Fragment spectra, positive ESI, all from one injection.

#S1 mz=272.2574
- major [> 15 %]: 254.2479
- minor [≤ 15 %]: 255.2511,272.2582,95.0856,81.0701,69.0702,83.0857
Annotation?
Ion C16H34NO2+, likely [M+H]+ of C16H33NO2; structure open. Confidence 0.88. tR 2.6 min.
Peak assignments: 272.2582: precursor; 254.2479: C16H32NO+ (H2O lost); 95.0856: C7H11+; 81.0701: C6H9+; 69.0702: C5H9+

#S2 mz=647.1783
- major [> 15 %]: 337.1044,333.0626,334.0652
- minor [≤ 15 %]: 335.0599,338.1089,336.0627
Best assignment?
No annotation. tR 2.7 min.

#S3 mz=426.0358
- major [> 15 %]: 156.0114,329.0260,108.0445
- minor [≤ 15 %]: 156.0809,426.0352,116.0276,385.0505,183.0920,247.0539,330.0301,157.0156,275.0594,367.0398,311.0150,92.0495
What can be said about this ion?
Ion C15H16N5O4S3+, likely [M+H]+ of C15H15N5O4S3; structure open. Confidence 0.99. tR 2.7 min.
Ranked candidates for C15H15N5O4S3 [M+H]+: 22% Cc1nnc(NS(=O)(=O)c2ccc(NS(=O)(=O)c3ccc(N)cc3)cc2)s1 (in silico); 78% something else
Peak assignments: 426.0352: precursor; 329.0260: C10H11N5O4S2+•; 247.0539: C12H11N2O2S+; 156.0809: C11H10N+; 156.0114: C6H6NO2S+; 116.0276: C3H6N3S+; 108.0445: C6H6NO+

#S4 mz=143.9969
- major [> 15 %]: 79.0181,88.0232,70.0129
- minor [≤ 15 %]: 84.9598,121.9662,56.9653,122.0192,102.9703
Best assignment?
No confident match or formula. tR 2.7 min.

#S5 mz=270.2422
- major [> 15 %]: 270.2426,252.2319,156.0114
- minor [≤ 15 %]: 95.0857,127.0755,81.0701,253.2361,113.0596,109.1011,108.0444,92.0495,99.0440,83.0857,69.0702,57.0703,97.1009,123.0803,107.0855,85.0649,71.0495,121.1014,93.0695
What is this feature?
Composition C16H32NO2+; not identified further. Confidence 0.97. tR 2.8 min.
Peak assignments: 270.2426: precursor; 252.2319: C16H30NO+ (H2O lost); 127.0755: C7H11O2+; 123.0803: C8H11O+; 121.1014: C9H13+; 113.0596: C6H9O2+; 109.1011: C8H13+; 107.0855: C8H11+; 99.0440: C5H7O2+; 97.1009: C7H13+; 95.0857: C7H11+; 93.0695: C7H9+; 92.0495: C6H6N+; 85.0649: C5H9O+; 83.0857: C6H11+; 81.0701: C6H9+; 71.0495: C4H7O+; 69.0702: C5H9+; 57.0703: C4H9+

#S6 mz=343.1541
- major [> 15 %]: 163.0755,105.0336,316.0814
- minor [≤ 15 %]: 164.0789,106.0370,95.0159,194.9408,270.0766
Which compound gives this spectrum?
Unknown. tR 2.8 min.

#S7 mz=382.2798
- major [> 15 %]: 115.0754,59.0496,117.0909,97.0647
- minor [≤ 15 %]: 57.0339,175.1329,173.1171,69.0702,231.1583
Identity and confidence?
Ion C18H40NO7+, likely [M+NH4]+ of C18H36O7; structure open. Likely class: Organooxygen compounds. Confidence 0.98. tR 2.8 min.
Peak assignments: 175.1329: C9H19O3+; 173.1171: C9H17O3+; 117.0909: C6H13O2+; 115.0754: C6H11O2+; 97.0647: C6H9O+; 69.0702: C5H9+; 59.0496: C3H7O+; 57.0339: C3H5O+

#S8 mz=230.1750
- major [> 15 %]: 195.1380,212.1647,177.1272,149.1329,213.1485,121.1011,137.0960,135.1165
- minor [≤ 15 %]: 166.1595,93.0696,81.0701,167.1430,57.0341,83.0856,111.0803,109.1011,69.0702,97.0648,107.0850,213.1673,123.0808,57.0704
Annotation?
Composition C12H24NO3+; not identified further. Confidence 1.00. tR 2.8 min.
Peak assignments: 213.1485: C12H21O3+ (NH3 lost); 212.1647: C12H22NO2+ (H2O lost); 195.1380: C12H19O2+ (H2O + NH3 lost); 177.1272: C12H17O+ (2 H2O + NH3 lost); 167.1430: C11H19O+ (CH5NO2 lost); 166.1595: C11H20N+ (CH2O2 + H2O lost); 149.1329: C11H17+ (CH7NO3 lost); 137.0960: C9H13O+ (C3H11NO2 lost); 135.1165: C10H15+ (C2H9NO3 lost); 123.0808: C8H11O+; 121.1011: C9H13+; 111.0803: C7H11O+; 109.1011: C8H13+; 107.0850: C8H11+; 97.0648: C6H9O+; 93.0696: C7H9+; 83.0856: C6H11+; 81.0701: C6H9+; 69.0702: C5H9+; 57.0704: C4H9+; 57.0341: C3H5O+

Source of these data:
Organism or sample type: Leptospira
MS platform: Q Exactive
Preparation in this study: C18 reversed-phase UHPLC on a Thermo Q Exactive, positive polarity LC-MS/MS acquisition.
Method: C18 RP-UHPLC Q Exactive positive mode
Run type: standard
Material: standard mix
Accession: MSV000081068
